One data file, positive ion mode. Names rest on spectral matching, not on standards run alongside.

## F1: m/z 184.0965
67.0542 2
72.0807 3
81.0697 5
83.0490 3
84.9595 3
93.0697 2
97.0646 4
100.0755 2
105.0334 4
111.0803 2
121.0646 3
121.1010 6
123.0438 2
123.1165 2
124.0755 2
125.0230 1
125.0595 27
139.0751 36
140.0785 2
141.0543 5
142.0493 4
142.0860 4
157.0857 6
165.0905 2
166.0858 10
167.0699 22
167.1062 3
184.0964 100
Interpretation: Ion C9H14NO3+, likely [M+H]+ of C9H13NO3; structure open. RT 5.6 min.
Candidates for C9H13NO3 [M+H]+, with the chance of each: 3-Aipta, CC(=O)C1=C(O)C(C(C)C)NC1=O 0.15; other 0.85
Peaks: 67.0542 C5H7+; 72.0807 C4H10N+; 81.0697 C6H9+; 83.0490 C5H7O+; 93.0697 C7H9+; 97.0646 C6H9O+; 100.0755 C5H10NO+; 105.0334 C7H5O+; 111.0803 C7H11O+; 121.0646 C8H9O+; 123.0438 C7H7O2+; 124.0755 C7H10NO+; 125.0230 C6H5O3+; 125.0595 C7H9O2+; 139.0751 C8H11O2+; 141.0543 C7H9O3+; 142.0493 C6H8NO3+; 142.0860 C7H12NO2+; 157.0857 C8H13O3+; 166.0858 C9H12NO2+; 167.0699 C9H11O3+; 184.0964 C9H14NO3+ precursor

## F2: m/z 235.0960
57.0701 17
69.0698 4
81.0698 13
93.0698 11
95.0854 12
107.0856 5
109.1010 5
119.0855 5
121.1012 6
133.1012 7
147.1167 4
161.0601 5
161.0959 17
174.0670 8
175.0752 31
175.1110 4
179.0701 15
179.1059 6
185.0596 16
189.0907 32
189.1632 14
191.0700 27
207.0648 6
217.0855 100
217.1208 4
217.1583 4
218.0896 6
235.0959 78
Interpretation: Ion C13H15O4+, likely [M+H]+ of C13H14O4; structure open. RT 5.5 min.
Peaks: 57.0701 C4H9+; 81.0698 C6H9+; 93.0698 C7H9+; 95.0854 C7H11+; 107.0856 C8H11+; 119.0855 C9H11+; 121.1012 C9H13+; 133.1012 C10H13+; 161.0601 C10H9O2+; 161.0959 C11H13O+; 175.0752 C11H11O2+; 179.0701 C10H11O3+; 179.1059 C11H15O2+; 185.0596 C12H9O2+; 189.0907 C12H13O2+; 191.0700 C11H11O3+; 207.0648 C11H11O4+; 217.0855 C13H13O3+; 235.0959 C13H15O4+ precursor

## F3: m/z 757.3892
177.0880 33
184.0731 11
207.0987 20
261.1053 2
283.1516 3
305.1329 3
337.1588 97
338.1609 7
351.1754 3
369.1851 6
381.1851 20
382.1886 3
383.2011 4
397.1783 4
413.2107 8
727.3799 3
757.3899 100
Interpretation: No annotation. RT 5.5 min.

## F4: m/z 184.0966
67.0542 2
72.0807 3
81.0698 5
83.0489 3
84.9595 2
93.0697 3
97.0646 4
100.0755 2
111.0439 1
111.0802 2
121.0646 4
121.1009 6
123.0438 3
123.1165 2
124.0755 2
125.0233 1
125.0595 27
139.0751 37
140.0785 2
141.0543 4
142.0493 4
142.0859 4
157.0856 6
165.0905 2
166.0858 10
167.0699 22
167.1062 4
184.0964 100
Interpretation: Ion C9H14NO3+, likely [M+H]+ of C9H13NO3; structure open. RT 5.4 min.
Candidates for C9H13NO3 [M+H]+, with the chance of each: 3-Aipta, CC(=O)C1=C(O)C(C(C)C)NC1=O 0.15; other 0.85
Peaks: 67.0542 C5H7+; 72.0807 C4H10N+; 81.0698 C6H9+; 83.0489 C5H7O+; 93.0697 C7H9+; 97.0646 C6H9O+; 100.0755 C5H10NO+; 111.0802 C7H11O+; 121.0646 C8H9O+; 123.0438 C7H7O2+; 124.0755 C7H10NO+; 125.0595 C7H9O2+; 139.0751 C8H11O2+; 141.0543 C7H9O3+; 142.0493 C6H8NO3+; 142.0859 C7H12NO2+; 157.0856 C8H13O3+; 166.0858 C9H12NO2+; 167.0699 C9H11O3+; 184.0964 C9H14NO3+ precursor

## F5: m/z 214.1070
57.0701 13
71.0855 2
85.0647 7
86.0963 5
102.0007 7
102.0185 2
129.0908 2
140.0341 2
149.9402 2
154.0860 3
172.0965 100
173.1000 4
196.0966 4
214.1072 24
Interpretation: Composition C10H16NO4+; not identified further. RT 5.5 min.
Peaks: 57.0701 C4H9+; 85.0647 C5H9O+; 86.0963 C5H12N+; 172.0965 C8H14NO3+; 214.1072 C10H16NO4+ precursor

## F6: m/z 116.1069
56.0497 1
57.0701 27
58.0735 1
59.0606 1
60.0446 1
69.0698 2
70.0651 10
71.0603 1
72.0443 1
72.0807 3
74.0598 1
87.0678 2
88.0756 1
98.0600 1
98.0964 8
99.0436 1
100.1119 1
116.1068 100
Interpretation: Composition C6H14NO+; not identified further. RT 5.4 min.
Peaks: 57.0701 C4H9+; 69.0698 C5H9+; 70.0651 C4H8N+; 72.0443 C3H6NO+; 72.0807 C4H10N+; 88.0756 C4H10NO+; 98.0964 C6H12N+; 116.1068 C6H14NO+ precursor

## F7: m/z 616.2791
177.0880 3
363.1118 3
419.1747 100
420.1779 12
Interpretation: Not annotated. RT 5.6 min.

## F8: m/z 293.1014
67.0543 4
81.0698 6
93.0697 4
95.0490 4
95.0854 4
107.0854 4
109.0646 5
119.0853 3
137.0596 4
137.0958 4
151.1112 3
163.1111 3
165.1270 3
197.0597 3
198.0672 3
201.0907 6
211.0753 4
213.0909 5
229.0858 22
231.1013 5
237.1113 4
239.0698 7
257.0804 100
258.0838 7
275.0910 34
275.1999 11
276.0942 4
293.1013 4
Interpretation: C15H16O6, [M+H]+: Altenuene or an isomer (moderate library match). COc1cc(O)c2c(c1)C1=CC(O)C(O)CC1(C)OC2=O. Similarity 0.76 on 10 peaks. RT 5.6 min.
Peaks: 201.0907 C13H13O2+; 211.0753 C14H11O2+; 213.0909 C14H13O2+; 229.0858 C14H13O3+; 231.1013 C14H15O3+; 239.0698 C15H11O3+; 257.0804 C15H13O4+; 275.0910 C15H15O5+; 293.1013 C15H17O6+ precursor

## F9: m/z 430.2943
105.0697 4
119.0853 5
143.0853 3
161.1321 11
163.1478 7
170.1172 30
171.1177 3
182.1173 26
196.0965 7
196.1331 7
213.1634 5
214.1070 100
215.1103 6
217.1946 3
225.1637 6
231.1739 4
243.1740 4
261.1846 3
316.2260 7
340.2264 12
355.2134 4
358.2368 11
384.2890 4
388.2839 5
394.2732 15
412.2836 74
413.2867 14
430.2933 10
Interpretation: [M+H]+ of C26H39NO4; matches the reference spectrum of CCC(C)c1c(O)c(C(=O)C2C3C(C)CC(C)CC3C=CC2C2(C)OC2C)c(O)n1C. RT 5.5 min.
Peaks: 105.0697 C8H9+; 119.0853 C9H11+; 143.0853 C11H11+; 161.1321 C12H17+; 163.1478 C12H19+; 170.1172 C9H16NO2+ (piece *c1c(O)c(C(C)CC)n(C)c1O); 182.1173 C10H16NO2+; 196.0965 C10H14NO3+ (piece *C(=O)c1c(O)c(C(C)CC)n(C)c1O); 196.1331 C11H18NO2+; 213.1634 C16H21+; 214.1070 C10H16NO4+; 217.1946 C16H25+; 225.1637 C17H21+; 231.1739 C16H23O+; 243.1740 C17H23O+; 261.1846 C17H25O2+ (piece *C(=O)C1C2C(C)CC(C)CC2C=CC1C1(C)OC1C); 316.2260 C20H30NO2+; 340.2264 C22H30NO2+; 358.2368 C22H32NO3+ (piece *C1C=CC2CC(C)CC(C)C2C1C(=O)c1c(O)c(C(C)CC)n(C)c1O); 384.2890 C25H38NO2+; 388.2839 C24H38NO3+; 394.2732 C26H36NO2+; 412.2836 C26H38NO3+; 430.2933 C26H40NO4+ precursor

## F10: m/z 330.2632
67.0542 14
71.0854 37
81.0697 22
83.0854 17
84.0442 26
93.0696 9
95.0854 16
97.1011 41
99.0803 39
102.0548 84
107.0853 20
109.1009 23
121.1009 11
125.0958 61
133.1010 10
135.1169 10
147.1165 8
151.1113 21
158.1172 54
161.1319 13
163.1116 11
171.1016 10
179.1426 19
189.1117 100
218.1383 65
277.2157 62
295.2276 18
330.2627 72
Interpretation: Composition C18H36NO4+; not identified further. RT 5.6 min.
Peaks: 67.0542 C5H7+; 71.0854 C5H11+; 81.0697 C6H9+; 83.0854 C6H11+; 84.0442 C4H6NO+; 93.0696 C7H9+; 95.0854 C7H11+; 97.1011 C7H13+; 99.0803 C6H11O+; 102.0548 C4H8NO2+; 107.0853 C8H11+; 109.1009 C8H13+; 121.1009 C9H13+; 125.0958 C8H13O+; 133.1010 C10H13+; 135.1169 C10H15+; 147.1165 C11H15+; 151.1113 C10H15O+; 158.1172 C8H16NO2+; 161.1319 C12H17+; 163.1116 C11H15O+; 171.1016 C9H15O3+; 179.1426 C12H19O+; 189.1117 C9H17O4+; 218.1383 C10H20NO4+; 277.2157 C18H29O2+; 330.2627 C18H36NO4+ precursor

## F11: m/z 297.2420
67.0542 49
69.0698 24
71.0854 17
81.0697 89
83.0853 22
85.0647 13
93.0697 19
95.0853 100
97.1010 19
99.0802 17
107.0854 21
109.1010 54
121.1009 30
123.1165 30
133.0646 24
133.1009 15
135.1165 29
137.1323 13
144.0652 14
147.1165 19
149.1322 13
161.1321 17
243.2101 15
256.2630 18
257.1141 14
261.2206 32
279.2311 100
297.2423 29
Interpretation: Composition C18H33O3+; not identified further. RT 5.5 min.
Peaks: 67.0542 C5H7+; 69.0698 C5H9+; 71.0854 C5H11+; 81.0697 C6H9+; 83.0853 C6H11+; 85.0647 C5H9O+; 93.0697 C7H9+; 95.0853 C7H11+; 97.1010 C7H13+; 99.0802 C6H11O+; 107.0854 C8H11+; 109.1010 C8H13+; 121.1009 C9H13+; 123.1165 C9H15+; 133.0646 C9H9O+; 133.1009 C10H13+; 135.1165 C10H15+; 137.1323 C10H17+; 147.1165 C11H15+; 149.1322 C11H17+; 161.1321 C12H17+; 243.2101 C18H27+; 261.2206 C18H29O+; 279.2311 C18H31O2+; 297.2423 C18H33O3+ precursor

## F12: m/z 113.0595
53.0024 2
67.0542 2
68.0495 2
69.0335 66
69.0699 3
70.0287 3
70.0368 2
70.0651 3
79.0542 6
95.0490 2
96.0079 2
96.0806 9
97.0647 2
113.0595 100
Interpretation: Composition C6H9O2+; not identified further. Possibly formed in the source. RT 5.5 min.
Peaks: 69.0335 C4H5O+; 69.0699 C5H9+; 113.0595 C6H9O2+ precursor

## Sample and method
Instrument: Q Exactive
This injection: material: fungal culture extract; extract: ethyl acetate; time: 3 weeks; method: C18 reverse phase, positive ESI, Q Exactive; run type: medium control
Project: Chemical and Genetic Fungal Diversity
Accession: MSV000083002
